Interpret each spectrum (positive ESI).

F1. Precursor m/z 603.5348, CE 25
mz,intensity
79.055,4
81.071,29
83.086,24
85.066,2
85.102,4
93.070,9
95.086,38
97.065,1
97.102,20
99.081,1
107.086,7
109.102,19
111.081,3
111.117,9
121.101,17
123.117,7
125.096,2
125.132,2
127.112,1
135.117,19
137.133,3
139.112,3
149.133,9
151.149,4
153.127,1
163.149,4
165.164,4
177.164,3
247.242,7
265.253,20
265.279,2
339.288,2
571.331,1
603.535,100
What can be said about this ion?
Ion formula C39H71O4+; adduct and structure open. (p = 1.00). It comes off at 16.9 min.
Peak formulas, by exact mass: 79.055 C6H7+ | 81.071 C6H9+ | 83.086 C6H11+ | 85.066 C5H9O+ | 85.102 C6H13+ | 93.070 C7H9+ | 95.086 C7H11+ | 97.102 C7H13+ | 107.086 C8H11+ | 109.102 C8H13+ | 111.081 C7H11O+ | 111.117 C8H15+ | 121.101 C9H13+ | 123.117 C9H15+ | 125.096 C8H13O+ | 125.132 C9H17+ | 135.117 C10H15+ | 137.133 C10H17+ | 139.112 C9H15O+ | 149.133 C11H17+ | 151.149 C11H19+ | 163.149 C12H19+ | 165.164 C12H21+ | 177.164 C13H21+ | 603.535 C39H71O4+ precursor

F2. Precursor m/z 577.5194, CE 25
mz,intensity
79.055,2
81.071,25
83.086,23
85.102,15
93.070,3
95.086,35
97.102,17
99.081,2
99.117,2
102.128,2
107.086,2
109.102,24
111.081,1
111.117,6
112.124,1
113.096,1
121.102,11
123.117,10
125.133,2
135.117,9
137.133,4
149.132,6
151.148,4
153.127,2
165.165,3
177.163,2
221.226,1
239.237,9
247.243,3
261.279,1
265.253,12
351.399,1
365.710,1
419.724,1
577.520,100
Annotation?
Ion formula C37H69O4+; adduct and structure open. Likely class: Glycerolipids. (p = 1.00). It comes off at 17.0 min.
Peak formulas, by exact mass: 79.055 C6H7+ | 81.071 C6H9+ | 83.086 C6H11+ | 85.102 C6H13+ | 93.070 C7H9+ | 95.086 C7H11+ | 97.102 C7H13+ | 99.081 C6H11O+ | 99.117 C7H15+ | 107.086 C8H11+ | 109.102 C8H13+ | 111.117 C8H15+ | 121.102 C9H13+ | 123.117 C9H15+ | 125.133 C9H17+ | 135.117 C10H15+ | 137.133 C10H17+ | 149.132 C11H17+ | 151.148 C11H19+ | 153.127 C10H17O+ | 165.165 C12H21+ | 239.237 C16H31O+ | 247.243 C18H31+ | 577.520 C37H69O4+ precursor

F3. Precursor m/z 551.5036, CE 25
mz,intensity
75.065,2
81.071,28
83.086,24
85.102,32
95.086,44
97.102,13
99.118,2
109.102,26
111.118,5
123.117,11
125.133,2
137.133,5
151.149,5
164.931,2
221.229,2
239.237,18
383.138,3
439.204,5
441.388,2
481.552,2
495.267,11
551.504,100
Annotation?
Ion formula C35H67O4+; adduct and structure open. Likely class: Glycerolipids. (p = 1.00). It comes off at 17.0 min.
Peak formulas, by exact mass: 81.071 C6H9+ | 83.086 C6H11+ | 85.102 C6H13+ | 95.086 C7H11+ | 97.102 C7H13+ | 99.118 C7H15+ | 109.102 C8H13+ | 111.118 C8H15+ | 123.117 C9H15+ | 125.133 C9H17+ | 137.133 C10H17+ | 151.149 C11H19+ | 551.504 C35H67O4+ precursor

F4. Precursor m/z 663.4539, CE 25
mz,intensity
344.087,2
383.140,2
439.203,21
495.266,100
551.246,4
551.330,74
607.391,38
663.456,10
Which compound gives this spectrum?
Neutral formula C42H63O4P ([M+H]+); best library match Tris(2,4-di-tert-butylphenyl)phosphate, SMILES c1c(C(C)(C)C)ccc(OP(=O)(Oc2ccc(C(C)(C)C)cc2C(C)(C)C)Oc2ccc(C(C)(C)C)cc2C(C)(C)C)c1C(C)(C)C. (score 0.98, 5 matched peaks). It comes off at 17.0 min.
Peak formulas, by exact mass: 551.330 C34H48O4P+ | 663.456 C42H64O4P+ precursor

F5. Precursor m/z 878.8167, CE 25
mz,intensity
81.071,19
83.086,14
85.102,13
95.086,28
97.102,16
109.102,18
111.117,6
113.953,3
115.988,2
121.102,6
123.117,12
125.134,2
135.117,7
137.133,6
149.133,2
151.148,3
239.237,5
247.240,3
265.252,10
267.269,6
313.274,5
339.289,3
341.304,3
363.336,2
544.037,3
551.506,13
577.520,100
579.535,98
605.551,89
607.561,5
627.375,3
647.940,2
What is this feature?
Level 3: TG 52:1 | C55H104O6 | [M+NH4]+. It comes off at 17.0 min.
Peak formulas, by exact mass: 81.071 C6H9+ | 83.086 C6H11+ | 85.102 C6H13+ | 95.086 C7H11+ | 97.102 C7H13+ | 109.102 C8H13+ | 111.117 C8H15+ | 121.102 C9H13+ | 123.117 C9H15+ | 135.117 C10H15+ | 137.133 C10H17+ | 267.269 C18H35O+ | 551.506 C35H67O4+ | 577.520 C37H69O4+ | 605.551 C39H73O4+

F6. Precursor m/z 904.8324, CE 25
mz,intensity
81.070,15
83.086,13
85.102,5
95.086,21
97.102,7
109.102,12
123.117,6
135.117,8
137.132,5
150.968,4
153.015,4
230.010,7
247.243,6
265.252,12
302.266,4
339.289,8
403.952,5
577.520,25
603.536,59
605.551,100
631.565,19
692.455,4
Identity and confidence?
triacylglycerol; TG 54:2; C57H106O6; [M+NH4]+. It comes off at 17.0 min.
Peak formulas, by exact mass: 81.070 C6H9+ | 83.086 C6H11+ | 85.102 C6H13+ | 95.086 C7H11+ | 97.102 C7H13+ | 109.102 C8H13+ | 123.117 C9H15+ | 135.117 C10H15+ | 137.132 C10H17+ | 247.243 C18H31+ | 577.520 C37H69O4+ | 603.536 C39H71O4+

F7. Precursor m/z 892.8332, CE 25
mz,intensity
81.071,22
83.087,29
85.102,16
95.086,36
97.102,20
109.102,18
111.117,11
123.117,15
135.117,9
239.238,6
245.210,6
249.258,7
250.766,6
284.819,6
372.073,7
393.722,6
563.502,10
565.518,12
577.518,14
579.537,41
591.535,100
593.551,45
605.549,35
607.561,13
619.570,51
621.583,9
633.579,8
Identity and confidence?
Lipid: TG 53:1 (C56H106O6, [M+NH4]+). Only the total of carbons and double bonds is known. It comes off at 17.1 min.
Peak formulas, by exact mass: 81.071 C6H9+ | 83.087 C6H11+ | 85.102 C6H13+ | 95.086 C7H11+ | 97.102 C7H13+ | 109.102 C8H13+ | 111.117 C8H15+ | 123.117 C9H15+ | 135.117 C10H15+ | 239.238 C16H31O+ | 249.258 C18H33+ | 579.537 C37H71O4+ | 593.551 C38H73O4+ | 619.570 C40H75O4+ | 621.583 C40H77O4+

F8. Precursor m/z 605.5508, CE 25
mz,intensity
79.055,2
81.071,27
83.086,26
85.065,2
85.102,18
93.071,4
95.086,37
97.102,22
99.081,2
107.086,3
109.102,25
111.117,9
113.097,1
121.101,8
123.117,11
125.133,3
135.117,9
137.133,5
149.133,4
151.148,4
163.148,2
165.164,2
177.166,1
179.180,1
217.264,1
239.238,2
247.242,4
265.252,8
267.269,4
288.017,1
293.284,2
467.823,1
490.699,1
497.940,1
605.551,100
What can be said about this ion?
Ion formula C39H73O4+; adduct and structure open. (p = 1.00). It comes off at 17.1 min.
Peak formulas, by exact mass: 79.055 C6H7+ | 81.071 C6H9+ | 83.086 C6H11+ | 85.065 C5H9O+ | 85.102 C6H13+ | 93.071 C7H9+ | 95.086 C7H11+ | 97.102 C7H13+ | 99.081 C6H11O+ | 107.086 C8H11+ | 109.102 C8H13+ | 111.117 C8H15+ | 121.101 C9H13+ | 123.117 C9H15+ | 125.133 C9H17+ | 135.117 C10H15+ | 137.133 C10H17+ | 149.133 C11H17+ | 151.148 C11H19+ | 163.148 C12H19+ | 165.164 C12H21+ | 239.238 C16H31O+ | 605.551 C39H73O4+ precursor

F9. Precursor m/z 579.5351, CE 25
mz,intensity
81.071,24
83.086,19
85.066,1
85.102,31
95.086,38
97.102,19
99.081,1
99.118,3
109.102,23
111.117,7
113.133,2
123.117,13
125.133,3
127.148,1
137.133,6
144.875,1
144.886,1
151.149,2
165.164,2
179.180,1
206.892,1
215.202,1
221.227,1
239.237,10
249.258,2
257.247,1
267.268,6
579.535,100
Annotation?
Ion formula C37H71O4+; adduct and structure open. (p = 0.99). It comes off at 17.1 min.
Peak formulas, by exact mass: 81.071 C6H9+ | 83.086 C6H11+ | 85.102 C6H13+ | 95.086 C7H11+ | 97.102 C7H13+ | 99.118 C7H15+ | 109.102 C8H13+ | 111.117 C8H15+ | 113.133 C8H17+ | 123.117 C9H15+ | 125.133 C9H17+ | 137.133 C10H17+ | 151.149 C11H19+ | 165.164 C12H21+ | 249.258 C18H33+ | 579.535 C37H71O4+ precursor

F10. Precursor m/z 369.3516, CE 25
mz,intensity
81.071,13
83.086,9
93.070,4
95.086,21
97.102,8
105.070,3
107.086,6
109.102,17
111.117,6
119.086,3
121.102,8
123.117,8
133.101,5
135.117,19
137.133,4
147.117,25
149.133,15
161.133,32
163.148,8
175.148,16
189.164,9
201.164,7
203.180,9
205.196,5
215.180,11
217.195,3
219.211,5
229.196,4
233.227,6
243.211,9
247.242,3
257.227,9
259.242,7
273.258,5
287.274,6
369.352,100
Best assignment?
Ion formula C27H45+; adduct and structure open. Likely class: Steroids and steroid derivatives. (p = 1.00). It comes off at 17.1 min.
Peak formulas, by exact mass: 81.071 C6H9+ | 83.086 C6H11+ | 93.070 C7H9+ | 95.086 C7H11+ | 97.102 C7H13+ | 105.070 C8H9+ | 107.086 C8H11+ | 109.102 C8H13+ | 111.117 C8H15+ | 119.086 C9H11+ | 121.102 C9H13+ | 123.117 C9H15+ | 133.101 C10H13+ | 135.117 C10H15+ | 137.133 C10H17+ | 147.117 C11H15+ | 149.133 C11H17+ | 161.133 C12H17+ | 163.148 C12H19+ | 175.148 C13H19+ | 189.164 C14H21+ | 201.164 C15H21+ | 203.180 C15H23+ | 205.196 C15H25+ | 215.180 C16H23+ | 229.196 C17H25+ | 243.211 C18H27+ | 257.227 C19H29+ | 273.258 C20H33+ | 287.274 C21H35+ | 369.352 C27H45+ precursor

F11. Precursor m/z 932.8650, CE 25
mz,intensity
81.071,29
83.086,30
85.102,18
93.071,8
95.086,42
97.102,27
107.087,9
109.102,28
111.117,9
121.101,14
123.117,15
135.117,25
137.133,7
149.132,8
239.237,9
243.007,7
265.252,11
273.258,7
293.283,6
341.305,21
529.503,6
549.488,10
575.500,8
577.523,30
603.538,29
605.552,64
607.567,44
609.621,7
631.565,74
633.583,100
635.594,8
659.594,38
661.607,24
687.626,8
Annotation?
triacylglycerol; TG 56:2; C59H110O6; [M+NH4]+. It comes off at 17.2 min.
Peak formulas, by exact mass: 81.071 C6H9+ | 83.086 C6H11+ | 85.102 C6H13+ | 93.071 C7H9+ | 95.086 C7H11+ | 97.102 C7H13+ | 107.087 C8H11+ | 109.102 C8H13+ | 111.117 C8H15+ | 121.101 C9H13+ | 123.117 C9H15+ | 135.117 C10H15+ | 137.133 C10H17+ | 149.132 C11H17+ | 239.237 C16H31O+ | 577.523 C37H69O4+ | 603.538 C39H71O4+ | 605.552 C39H73O4+ | 607.567 C39H75O4+ | 609.621 C40H81O3+ | 633.583 C41H77O4+

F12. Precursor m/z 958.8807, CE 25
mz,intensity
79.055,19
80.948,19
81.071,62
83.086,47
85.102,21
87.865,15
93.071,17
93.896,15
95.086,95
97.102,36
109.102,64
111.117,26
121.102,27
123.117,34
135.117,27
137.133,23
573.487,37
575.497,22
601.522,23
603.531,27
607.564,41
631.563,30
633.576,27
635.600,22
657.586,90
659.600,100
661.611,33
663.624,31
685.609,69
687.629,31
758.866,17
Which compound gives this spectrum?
Best ion formula, uncertain: C61H116NO6+. It comes off at 17.2 min.
Peak formulas, by exact mass: 79.055 C6H7+ | 81.071 C6H9+ | 83.086 C6H11+ | 85.102 C6H13+ | 93.071 C7H9+ | 95.086 C7H11+ | 97.102 C7H13+ | 109.102 C8H13+ | 111.117 C8H15+ | 121.102 C9H13+ | 123.117 C9H15+ | 135.117 C10H15+ | 137.133 C10H17+ | 601.522 C39H69O4+ | 635.600 C41H79O4+ | 657.586 C43H77O4+ | 659.600 C43H79O4+

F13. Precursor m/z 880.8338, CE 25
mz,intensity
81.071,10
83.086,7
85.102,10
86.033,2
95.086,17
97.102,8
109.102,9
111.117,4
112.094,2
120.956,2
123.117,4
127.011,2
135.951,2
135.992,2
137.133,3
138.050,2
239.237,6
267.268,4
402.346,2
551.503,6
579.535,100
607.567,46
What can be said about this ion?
triacylglycerol; TG 52:0; C55H106O6; [M+NH4]+. It comes off at 17.2 min.
Peak formulas, by exact mass: 81.071 C6H9+ | 83.086 C6H11+ | 85.102 C6H13+ | 95.086 C7H11+ | 97.102 C7H13+ | 109.102 C8H13+ | 111.117 C8H15+ | 123.117 C9H15+ | 239.237 C16H31O+

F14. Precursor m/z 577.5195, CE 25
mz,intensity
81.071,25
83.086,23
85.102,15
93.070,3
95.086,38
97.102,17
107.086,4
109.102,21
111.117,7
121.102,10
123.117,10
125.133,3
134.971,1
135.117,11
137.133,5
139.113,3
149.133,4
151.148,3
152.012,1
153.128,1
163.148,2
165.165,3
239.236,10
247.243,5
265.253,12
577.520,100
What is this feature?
Ion formula C37H69O4+; adduct and structure open. (p = 1.00). It comes off at 17.2 min.
Peak formulas, by exact mass: 81.071 C6H9+ | 83.086 C6H11+ | 85.102 C6H13+ | 93.070 C7H9+ | 95.086 C7H11+ | 97.102 C7H13+ | 107.086 C8H11+ | 109.102 C8H13+ | 111.117 C8H15+ | 121.102 C9H13+ | 123.117 C9H15+ | 125.133 C9H17+ | 135.117 C10H15+ | 137.133 C10H17+ | 139.113 C9H15O+ | 149.133 C11H17+ | 151.148 C11H19+ | 165.165 C12H21+ | 247.243 C18H31+ | 577.520 C37H69O4+ precursor

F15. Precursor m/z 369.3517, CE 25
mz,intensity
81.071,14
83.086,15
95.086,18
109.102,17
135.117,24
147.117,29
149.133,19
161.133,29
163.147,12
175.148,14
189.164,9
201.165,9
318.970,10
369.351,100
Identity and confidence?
Ion formula C27H45+; adduct and structure open. Likely class: Steroids and steroid derivatives. (p = 1.00). It comes off at 17.3 min.
Peak formulas, by exact mass: 81.071 C6H9+ | 83.086 C6H11+ | 95.086 C7H11+ | 109.102 C8H13+ | 135.117 C10H15+ | 147.117 C11H15+ | 149.133 C11H17+ | 161.133 C12H17+ | 175.148 C13H19+ | 189.164 C14H21+ | 201.165 C15H21+ | 369.351 C27H45+ precursor
Candidates, with the chance of each: Cholesterol, CC(C)CCCC(C)C1CCC2C3CC=C4CC(O)CCC4(C)C3CCC12C as [M+H-H2O]+: 26% | CC(C)CCCC(C)C1CCC2C3C(O)CC4=CCCCC4(C)C3CCC12C as [M+H-H2O]+: 7% | CCCCCCC(C)C1CCC2C3CC=C4CC(O)CCC4(C)C3CCC12C as [M+H-H2O]+: 7% | 5-beta-cholestan-3-beta,6-beta-diol, CC(C)CCCC(C)C1CCC2C3CC(O)C4CC(O)CCC4(C)C3CCC12C as [M+H-2H2O]+: 7% | CC(C)CCCC(C)C1CCC2C3CC(O)C4=CCCCC4(C)C3CCC12C as [M+H-H2O]+: 6% | something else: 47%

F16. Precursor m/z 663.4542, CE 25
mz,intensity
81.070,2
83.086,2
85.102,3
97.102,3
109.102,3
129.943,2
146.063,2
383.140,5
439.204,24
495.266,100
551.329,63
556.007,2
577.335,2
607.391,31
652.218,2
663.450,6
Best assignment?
[M+H]+, C42H63O4P, CC(C)(C)c1ccc(OP(=O)(Oc2ccc(C(C)(C)C)cc2C(C)(C)C)Oc2ccc(C(C)(C)C)cc2C(C)(C)C)c(C(C)(C)C)c1, Tris(2,4-di-tert-butylphenyl)phosphate [level 2] No standard was run, so an isomer is possible. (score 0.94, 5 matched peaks). It comes off at 17.3 min.
Peak formulas, by exact mass: 439.204 C26H32O4P+ | 551.329 C34H48O4P+ | 663.450 C42H64O4P+ precursor

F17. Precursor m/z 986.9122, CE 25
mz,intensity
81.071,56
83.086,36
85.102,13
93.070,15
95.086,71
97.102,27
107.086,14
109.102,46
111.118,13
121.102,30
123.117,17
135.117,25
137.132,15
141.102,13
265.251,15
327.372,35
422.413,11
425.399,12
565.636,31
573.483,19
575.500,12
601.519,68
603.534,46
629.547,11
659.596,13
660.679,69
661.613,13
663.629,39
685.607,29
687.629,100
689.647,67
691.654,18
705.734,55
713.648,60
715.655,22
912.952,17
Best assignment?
triacylglycerol; TG 60:3; C63H116O6; [M+NH4]+. It comes off at 17.4 min.
Peak formulas, by exact mass: 81.071 C6H9+ | 83.086 C6H11+ | 85.102 C6H13+ | 93.070 C7H9+ | 95.086 C7H11+ | 97.102 C7H13+ | 107.086 C8H11+ | 109.102 C8H13+ | 111.118 C8H15+ | 121.102 C9H13+ | 123.117 C9H15+ | 135.117 C10H15+ | 137.132 C10H17+ | 689.647 C45H85O4+ | 713.648 C47H85O4+

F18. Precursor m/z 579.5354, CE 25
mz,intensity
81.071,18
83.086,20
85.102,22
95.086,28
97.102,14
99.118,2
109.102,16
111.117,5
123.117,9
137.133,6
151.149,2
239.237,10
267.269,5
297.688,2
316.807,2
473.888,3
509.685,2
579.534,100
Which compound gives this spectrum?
Ion formula C37H71O4+; adduct and structure open. (p = 0.99). It comes off at 17.4 min.
Peak formulas, by exact mass: 81.071 C6H9+ | 83.086 C6H11+ | 85.102 C6H13+ | 95.086 C7H11+ | 97.102 C7H13+ | 99.118 C7H15+ | 109.102 C8H13+ | 111.117 C8H15+ | 123.117 C9H15+ | 137.133 C10H17+ | 151.149 C11H19+ | 267.269 C18H35O+ | 579.534 C37H71O4+ precursor

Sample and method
Organism: Homo sapiens
Instrument: Thermo Q Exactive Orbitrap
Extract: methanol-chloroform lipid extraction
Medium: DMEM with 10% fetal bovine serum
Strain: RCC4
Material: renal cancer cells
Genotype: STBD1 knockdown (shSTBD1)
Method: positive ion mode
Study: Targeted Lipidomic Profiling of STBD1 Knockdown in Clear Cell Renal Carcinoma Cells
